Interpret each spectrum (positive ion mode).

MsmsSpectrum(Title="F1", Pepmass=181.1002, ChargeState="1+", ions={96.9951: 12, 120.0476: (8, "C4H10NOS+ (loss of C2H7NO)"), 138.0580: (6, "C4H12NO2S+ (loss of C2H5N)"), 145.0792: (21, "C6H13N2S+ (loss of 2 H2O)"), 146.0632: (100, "C6H12NOS+ (loss of H2O + NH3)"), 163.0897: (6, "C6H15N2OS+ (loss of H2O)"), 164.0737: (84, "C6H14NO2S+ (loss of NH3)"), 181.1000: (21, "C6H17N2O2S+ precursor")})
Assignment: C6H17N2O2S+; most likely C6H16N2O2S as [M+H]+. No structure assigned. Confidence 0.77. It comes off at 0.6 min.

MsmsSpectrum(Title="F2", Pepmass=262.1281, ChargeState="1+", ions={82.0654: (7, "C5H8N+"), 83.0494: (7, "C5H7O+"), 84.0445: (8, "C4H6NO+"), 85.0287: (4, "C4H5O2+"), 86.0604: (5, "C4H8NO+"), 88.0754: (4, "C4H10NO+"), 96.0444: (5, "C5H6NO+"), 97.0645: (5, "C6H9O+"), 98.0600: (6, "C5H8NO+"), 110.0601: (8, "C6H8NO+"), 111.0440: (8, "C6H7O2+"), 113.0601: (5, "C6H9O2+"), 118.0862: (7, "C5H12NO2+"), 120.0810: (4, "C8H10N+"), 124.0758: (7, "C7H10NO+"), 125.0598: (4, "C7H9O2+"), 126.0548: (11, "C6H8NO2+"), 132.1020: (10, "C6H14NO2+"), 137.0595: (5, "C8H9O2+"), 138.0549: (4, "C7H8NO2+"), 140.0704: (5, "C7H10NO2+"), 148.0758: (12, "C9H10NO+"), 152.0706: (7, "C8H10NO2+"), 156.1016: (4, "C8H14NO2+"), 158.0818: (4, "C7H12NO3+"), 170.0812: (11, "C8H12NO3+ (loss of C3H8O3)"), 174.9380: 6, 182.0804: (4, "C9H12NO3+ (loss of C2H8O3)"), 184.0610: (5, "C8H10NO4+ (loss of C3H10O2)"), 184.0981: 5, 194.0808: (4, "C10H12NO3+ (loss of CH8O3)"), 212.0919: (13, "C10H14NO4+ (loss of CH6O2)"), 226.1083: (5, "C11H16NO4+ (loss of 2 H2O)"), 230.1029: (11, "C10H16NO5+ (loss of CH4O)"), 244.1181: (21, "C11H18NO5+ (loss of H2O)"), 262.1286: (100, "C11H20NO6+ precursor")})
Assignment: Ion formula C11H20NO6+; adduct and structure open. Confidence 0.95. It comes off at 0.9 min.
Ranked candidates for C11H19NO6 [M+H]+: 0.20 Mycosporine serinol, COC1=C(NC(CO)CO)CC(O)(CO)CC1=O | 0.80 other

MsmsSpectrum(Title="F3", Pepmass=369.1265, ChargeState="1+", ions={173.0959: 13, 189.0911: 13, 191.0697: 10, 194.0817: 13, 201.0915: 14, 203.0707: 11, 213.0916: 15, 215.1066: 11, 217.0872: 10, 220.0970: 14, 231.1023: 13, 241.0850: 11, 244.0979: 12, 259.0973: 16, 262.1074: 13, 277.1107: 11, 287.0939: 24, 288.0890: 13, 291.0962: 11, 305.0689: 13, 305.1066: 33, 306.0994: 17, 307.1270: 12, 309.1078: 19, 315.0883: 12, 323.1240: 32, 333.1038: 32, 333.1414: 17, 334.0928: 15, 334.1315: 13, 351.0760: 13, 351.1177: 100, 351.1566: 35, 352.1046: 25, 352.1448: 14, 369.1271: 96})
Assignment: No annotation. It comes off at 2.0 min.

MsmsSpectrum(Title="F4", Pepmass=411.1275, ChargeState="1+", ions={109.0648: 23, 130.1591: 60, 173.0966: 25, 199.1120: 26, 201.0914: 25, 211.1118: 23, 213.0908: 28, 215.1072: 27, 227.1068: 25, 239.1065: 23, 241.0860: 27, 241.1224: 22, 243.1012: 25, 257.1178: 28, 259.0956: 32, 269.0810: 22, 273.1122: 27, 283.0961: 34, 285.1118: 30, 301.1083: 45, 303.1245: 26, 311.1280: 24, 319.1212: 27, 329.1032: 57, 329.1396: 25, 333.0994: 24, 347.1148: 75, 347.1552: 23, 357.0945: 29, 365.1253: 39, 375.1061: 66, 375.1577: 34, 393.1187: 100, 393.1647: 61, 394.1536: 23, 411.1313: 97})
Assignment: Unknown. It comes off at 2.6 min.

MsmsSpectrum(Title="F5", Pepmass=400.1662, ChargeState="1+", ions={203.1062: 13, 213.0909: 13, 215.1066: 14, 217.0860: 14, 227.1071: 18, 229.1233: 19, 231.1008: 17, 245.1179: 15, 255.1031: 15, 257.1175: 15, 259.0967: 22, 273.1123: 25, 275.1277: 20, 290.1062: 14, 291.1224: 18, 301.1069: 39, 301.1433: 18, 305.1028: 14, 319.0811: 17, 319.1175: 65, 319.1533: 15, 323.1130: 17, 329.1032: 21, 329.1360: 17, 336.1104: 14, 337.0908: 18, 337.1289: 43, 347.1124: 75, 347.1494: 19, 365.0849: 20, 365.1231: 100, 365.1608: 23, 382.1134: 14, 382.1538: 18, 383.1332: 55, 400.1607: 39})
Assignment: No confident match or formula. It comes off at 2.8 min.

MsmsSpectrum(Title="F6", Pepmass=202.1799, ChargeState="1+", ions={100.1121: (27, "C6H14N+"), 114.1277: (4, "C7H16N+ (loss of C4H8O2)"), 146.1177: (10, "C7H16NO2+ (loss of C4H8)"), 156.1748: (53, "C10H22N+ (loss of CH2O2)"), 174.0913: 2, 202.1800: (100, "C11H24NO2+ precursor")})
Assignment: C11H24NO2+; most likely C11H23NO2 as [M+H]+. No structure assigned. Class: Carboxylic acids and derivatives. Confidence 0.99. It comes off at 3.0 min.
Ranked candidates for C11H23NO2 [M+H]+: 0.17 CCCCCC(NCCCC)C(=O)O (in silico) | 0.10 2-(2-methylpropylamino)heptanoic acid, CCCCCC(NCC(C)C)C(=O)O | 0.73 other

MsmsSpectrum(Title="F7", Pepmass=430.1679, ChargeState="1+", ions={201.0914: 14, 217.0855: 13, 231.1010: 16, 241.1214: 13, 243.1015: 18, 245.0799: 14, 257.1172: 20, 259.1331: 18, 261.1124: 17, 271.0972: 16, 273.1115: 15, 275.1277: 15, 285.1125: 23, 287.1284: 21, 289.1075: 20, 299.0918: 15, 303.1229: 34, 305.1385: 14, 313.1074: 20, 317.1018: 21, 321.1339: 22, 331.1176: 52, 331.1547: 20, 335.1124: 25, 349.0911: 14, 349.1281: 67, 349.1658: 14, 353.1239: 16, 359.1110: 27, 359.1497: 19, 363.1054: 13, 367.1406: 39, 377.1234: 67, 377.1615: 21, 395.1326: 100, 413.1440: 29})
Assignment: Unknown. It comes off at 3.1 min.

MsmsSpectrum(Title="F8", Pepmass=237.1311, ChargeState="1+", ions={111.1168: (28, "C8H15+"), 125.0055: (13, "C6H5OS+"), 139.0211: (100, "C7H7OS+ (loss of C7H14)"), 167.0525: (18, "C9H11OS+ (loss of C5H10)"), 237.1309: (46, "C14H21OS+ precursor")})
Assignment: Ion formula C14H21OS+; adduct and structure open. Confidence 1.00. It comes off at 3.2 min.

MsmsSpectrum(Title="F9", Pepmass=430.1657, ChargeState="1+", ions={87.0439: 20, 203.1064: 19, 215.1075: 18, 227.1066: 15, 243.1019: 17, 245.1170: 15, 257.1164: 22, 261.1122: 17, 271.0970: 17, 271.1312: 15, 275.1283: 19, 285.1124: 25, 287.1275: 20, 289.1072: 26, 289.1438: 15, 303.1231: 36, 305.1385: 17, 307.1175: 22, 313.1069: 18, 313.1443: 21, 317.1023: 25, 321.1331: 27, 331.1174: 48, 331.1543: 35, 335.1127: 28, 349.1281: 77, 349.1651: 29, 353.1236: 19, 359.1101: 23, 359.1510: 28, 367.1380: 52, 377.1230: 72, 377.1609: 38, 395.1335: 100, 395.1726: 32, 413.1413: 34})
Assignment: Unknown. It comes off at 3.3 min.

MsmsSpectrum(Title="F10", Pepmass=427.1590, ChargeState="1+", ions={109.0648: (32, "C7H9O+"), 119.0854: (29, "C9H11+"), 123.0804: (37, "C8H11O+"), 145.1015: (32, "C11H13+"), 159.0806: (29, "C11H11O+"), 171.1169: (29, "C13H15+"), 173.0959: (31, "C12H13O+"), 187.1121: (37, "C13H15O+"), 201.0917: (33, "C13H13O2+"), 203.1064: (33, "C13H15O2+"), 211.1133: 31, 213.1273: (29, "C15H17O+"), 215.1072: (38, "C14H15O2+"), 219.1014: (30, "C13H15O3+"), 229.0858: (30, "C14H13O3+"), 229.1222: (36, "C15H17O2+"), 231.1021: (32, "C14H15O3+"), 243.1006: (35, "C15H15O3+"), 253.1229: (34, "C17H17O2+"), 257.1175: (45, "C16H17O3+"), 271.1329: (41, "C17H19O3+"), 285.1123: (48, "C17H17O4+"), 299.1280: (49, "C18H19O4+"), 303.1226: (43, "C17H19O5+"), 317.1390: (53, "C18H21O5+"), 327.1227: (30, "C19H19O5+"), 331.1177: (38, "C18H19O6+ (loss of C2H8O4)"), 345.1336: (80, "C19H21O6+ (loss of CH6O4)"), 349.1277: (37, "C18H21O7+ (loss of C2H6O3)"), 363.1433: (71, "C19H23O7+ (loss of CH2O2 + H2O)"), 364.1455: 35, 373.1236: 38, 391.1376: (100, "C20H23O8+ (loss of 2 H2O)"), 392.1351: 55, 409.1488: (63, "C20H25O9+ (loss of H2O)"), 410.1487: 34})
Assignment: Ion formula C20H27O10+; adduct and structure open. Confidence 1.00. It comes off at 3.4 min.

MsmsSpectrum(Title="F11", Pepmass=389.1591, ChargeState="1+", ions={105.0700: (6, "C8H9+"), 157.1015: (8, "C12H13+"), 163.0753: (7, "C10H11O2+"), 173.0962: (8, "C12H13O+"), 181.1011: (7, "C14H13+"), 187.1116: (7, "C13H15O+"), 189.0913: (7, "C12H13O2+"), 195.1168: (7, "C15H15+"), 209.1326: (6, "C16H17+"), 211.1120: (6, "C15H15O+"), 223.1116: (7, "C16H15O+"), 237.1284: 11, 239.1429: (7, "C17H19O+"), 241.1220: (7, "C16H17O2+"), 251.1435: (8, "C18H19O+"), 253.1226: (6, "C17H17O2+"), 255.1381: (9, "C17H19O2+"), 265.1239: 10, 269.1536: (8, "C18H21O2+"), 279.1380: (7, "C19H19O2+"), 283.1333: (12, "C18H19O3+"), 297.1494: (10, "C19H21O3+ (loss of C2H4O4)"), 311.1290: (7, "C19H19O4+ (loss of C2H6O3)"), 325.1445: (18, "C20H21O4+ (loss of CH2O2 + H2O)"), 325.1798: 7, 327.1589: (7, "C20H23O4+ (loss of CH2O3)"), 329.1402: 8, 343.1545: (19, "C20H23O5+ (loss of CH2O2)"), 343.1916: 6, 353.1390: (10, "C21H21O5+ (loss of 2 H2O)"), 353.1755: 7, 354.1638: 7, 371.1113: 8, 371.1490: (24, "C21H23O6+ (loss of H2O)"), 371.1922: 12, 389.1596: (100, "C21H25O7+ precursor")})
Assignment: Ion formula C21H25O7+; adduct and structure open. This ion alone may not settle the call. Confidence 0.96. It comes off at 3.8 min.

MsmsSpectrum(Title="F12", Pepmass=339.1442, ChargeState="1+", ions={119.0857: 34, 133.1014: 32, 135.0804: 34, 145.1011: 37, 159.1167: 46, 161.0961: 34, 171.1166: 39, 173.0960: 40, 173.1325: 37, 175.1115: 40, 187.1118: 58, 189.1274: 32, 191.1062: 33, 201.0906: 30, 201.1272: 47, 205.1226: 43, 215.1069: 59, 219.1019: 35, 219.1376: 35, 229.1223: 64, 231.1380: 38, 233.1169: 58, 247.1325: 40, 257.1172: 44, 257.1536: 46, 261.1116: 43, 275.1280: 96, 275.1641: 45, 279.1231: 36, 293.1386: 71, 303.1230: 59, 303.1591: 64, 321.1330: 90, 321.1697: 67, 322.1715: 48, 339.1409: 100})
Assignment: Not annotated. It comes off at 4.0 min.

MsmsSpectrum(Title="F13", Pepmass=177.1484, ChargeState="1+", ions={83.0857: (6, "C6H11+ (loss of C3H10O3)"), 93.0700: (5, "C7H9+ (loss of C2H12O3)"), 100.0759: 6, 101.0961: (100, "C6H13O+ (loss of C3H8O2)"), 105.0699: 4, 107.0855: (5, "C8H11+ (loss of CH10O3)"), 117.0910: (7, "C6H13O2+ (loss of C3H8O)"), 119.0854: 5, 121.1012: 5, 131.0856: 12, 135.0807: 4, 149.0229: 7, 149.0594: 8, 149.0959: 8, 159.0804: 13, 159.1162: 7})
Assignment: C9H21O3+; most likely C9H20O3 as [M+H]+. No structure assigned. Class: Organooxygen compounds. Confidence 0.99. It comes off at 4.0 min.
Ranked candidates for C9H20O3 [M+H]+: 0.13 1-(1-propoxypropan-2-yloxy)propan-2-ol, CCCOCC(C)OCC(C)O | 0.87 other

MsmsSpectrum(Title="F14", Pepmass=155.1066, ChargeState="1+", ions={81.0700: (33, "C6H9+ (loss of C3H6O2)"), 83.0856: (13, "C6H11+ (loss of C3H4O2)"), 85.0648: (6, "C5H9O+ (loss of C4H6O)"), 91.0542: (11, "C7H7+ (loss of C2H8O2)"), 93.0699: (7, "C7H9+ (loss of C2H6O2)"), 95.0855: (19, "C7H11+ (loss of C2H4O2)"), 97.0648: (5, "C6H9O+ (loss of C3H6O)"), 99.0440: (59, "C5H7O2+ (loss of C4H8)"), 107.0856: (5, "C8H11+ (loss of CH4O2)"), 109.0648: (4, "C7H9O+ (loss of C2H6O)"), 109.1012: (100, "C8H13+ (loss of CH2O2)"), 111.0804: (9, "C7H11O+ (loss of C2H4O)"), 113.9637: 5, 114.0912: 4, 119.0855: (5, "C9H11+ (loss of 2 H2O)"), 137.0961: (7, "C9H13O+ (loss of H2O)"), 155.1066: (56, "C9H15O2+ precursor")})
Assignment: C9H15O2+; most likely C9H14O2 as [M+H]+. No structure assigned. Confidence 0.88. It comes off at 4.1 min.
Ranked candidates for C9H14O2 [M+H]+: 0.06 3-ethyl-2-ethylidenepentanedial, CC=C(C=O)C(CC)CC=O | 0.03 5,5-dimethyl-3-methylideneoxepan-2-one, C=C1CC(C)(C)CCOC1=O | 0.03 3-methylidene-4-propan-2-yloxan-2-one, C=C1C(=O)OCCC1C(C)C | 0.88 other

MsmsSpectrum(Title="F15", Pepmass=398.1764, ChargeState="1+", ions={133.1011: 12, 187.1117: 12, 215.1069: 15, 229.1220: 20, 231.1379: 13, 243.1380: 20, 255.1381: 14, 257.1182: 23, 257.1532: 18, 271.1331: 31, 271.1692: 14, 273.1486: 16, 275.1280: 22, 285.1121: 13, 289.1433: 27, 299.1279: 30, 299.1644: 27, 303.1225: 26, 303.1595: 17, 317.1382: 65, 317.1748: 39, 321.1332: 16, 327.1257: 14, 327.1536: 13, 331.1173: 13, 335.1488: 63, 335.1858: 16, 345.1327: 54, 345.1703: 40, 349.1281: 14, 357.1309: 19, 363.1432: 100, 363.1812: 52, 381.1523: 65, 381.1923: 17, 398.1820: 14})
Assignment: No annotation. It comes off at 4.1 min.

MsmsSpectrum(Title="F16", Pepmass=307.1172, ChargeState="1+", ions={217.0496: (100, "C12H9O4+ (loss of C4H10O2)"), 243.1379: 5, 261.1484: 5, 289.1075: (39, "C16H17O5+ (loss of H2O)"), 289.1427: 6, 307.1178: (18, "C16H19O6+ precursor")})
Assignment: Ion formula C16H19O6+; adduct and structure open. Confidence 1.00. It comes off at 4.5 min.

MsmsSpectrum(Title="F17", Pepmass=387.1804, ChargeState="1+", ions={83.0494: (5, "C5H7O+"), 95.0855: (6, "C7H11+"), 105.0700: (5, "C8H9+"), 109.0648: (5, "C7H9O+"), 109.1013: (5, "C8H13+"), 119.0856: (6, "C9H11+"), 121.1010: (6, "C9H13+"), 123.0805: (5, "C8H11O+"), 145.1014: (6, "C11H13+"), 157.1012: (5, "C12H13+"), 159.1168: (6, "C12H15+"), 171.0807: (5, "C12H11O+"), 173.0965: (6, "C12H13O+"), 183.1167: (6, "C14H15+"), 187.1121: (5, "C13H15O+"), 195.1170: (5, "C15H15+"), 197.1328: (5, "C15H17+"), 209.1332: (5, "C16H17+"), 211.1120: (6, "C15H15O+"), 223.1119: (5, "C16H15O+"), 225.1274: (5, "C16H17O+"), 253.1570: 5, 281.1530: (6, "C19H21O2+"), 295.1327: (5, "C19H19O3+ (loss of C3H8O3)"), 295.1696: (7, "C20H23O2+ (loss of C2H4O4)"), 299.1635: (5, "C19H23O3+ (loss of C3H4O3)"), 323.1633: (9, "C21H23O3+ (loss of CH2O2 + H2O)"), 325.1782: 5, 327.1582: (5, "C20H23O4+ (loss of C2H4O2)"), 341.1753: (14, "C21H25O4+ (loss of CH2O2)"), 351.1592: (6, "C22H23O4+ (loss of 2 H2O)"), 352.1466: 7, 369.1307: 6, 369.1697: (16, "C22H25O5+ (loss of H2O)"), 369.2070: 6, 387.1794: (100, "C22H27O6+ precursor")})
Assignment: Ion formula C22H27O6+; adduct and structure open. Confidence 0.99. It comes off at 4.6 min.

MsmsSpectrum(Title="F18", Pepmass=291.1589, ChargeState="1+", ions={95.0856: (5, "C7H11+"), 109.1012: 6, 119.0855: (9, "C9H11+"), 121.1010: (6, "C9H13+"), 133.1011: (8, "C10H13+"), 135.0805: (5, "C9H11O+"), 143.0851: (6, "C11H11+"), 145.1013: (9, "C11H13+"), 149.0963: (5, "C10H13O+"), 157.1011: (9, "C12H13+"), 159.1173: (7, "C12H15+"), 161.0963: (6, "C11H13O+"), 171.1167: (9, "C13H15+"), 173.0963: (5, "C12H13O+"), 173.1323: (6, "C13H17+"), 175.1118: (6, "C12H15O+"), 185.0960: (6, "C13H13O+"), 185.1327: (10, "C14H17+"), 187.1116: (6, "C13H15O+"), 189.0909: 6, 189.1276: (5, "C13H17O+"), 199.1486: (7, "C15H19+ (loss of C2H4O4)"), 203.1073: (6, "C13H15O2+ (loss of C4H8O2)"), 203.1432: (5, "C14H19O+ (loss of C3H4O3)"), 217.1226: (7, "C14H17O2+ (loss of C3H6O2)"), 227.1065: 5, 227.1426: (11, "C16H19O+ (loss of CH2O2 + H2O)"), 229.1586: 6, 231.1014: 7, 231.1380: (12, "C15H19O2+ (loss of C2H4O2)"), 245.1164: 6, 245.1532: (23, "C16H21O2+ (loss of CH2O2)"), 255.1375: (6, "C17H19O2+ (loss of 2 H2O)"), 273.1133: 6, 273.1487: (24, "C17H21O3+ (loss of H2O)"), 291.1577: (100, "C17H23O4+ precursor")})
Assignment: Level 3: related to the [M+H]+ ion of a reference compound, CC(C(=O)O)=C1CCC2(C)CCC(=O)C(C)C2C1=O, with +C2H2 (+26.0157 Da). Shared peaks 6, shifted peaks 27. So [M+H]+ of C17H22O4. The link is tentative. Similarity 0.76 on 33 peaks. It comes off at 4.7 min.

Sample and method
Source given for the study: environmental samples
Mass spectrometer: Q Exactive
Study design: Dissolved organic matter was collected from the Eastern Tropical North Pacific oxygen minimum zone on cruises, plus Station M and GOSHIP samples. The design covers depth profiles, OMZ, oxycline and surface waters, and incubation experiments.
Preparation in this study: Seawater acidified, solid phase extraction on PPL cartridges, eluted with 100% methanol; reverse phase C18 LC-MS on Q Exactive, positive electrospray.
Extract: solid phase extraction (PPL), methanol
Material: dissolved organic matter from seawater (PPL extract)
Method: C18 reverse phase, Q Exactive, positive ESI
Dataset: Lab ETNP 2017 and 2018
MassIVE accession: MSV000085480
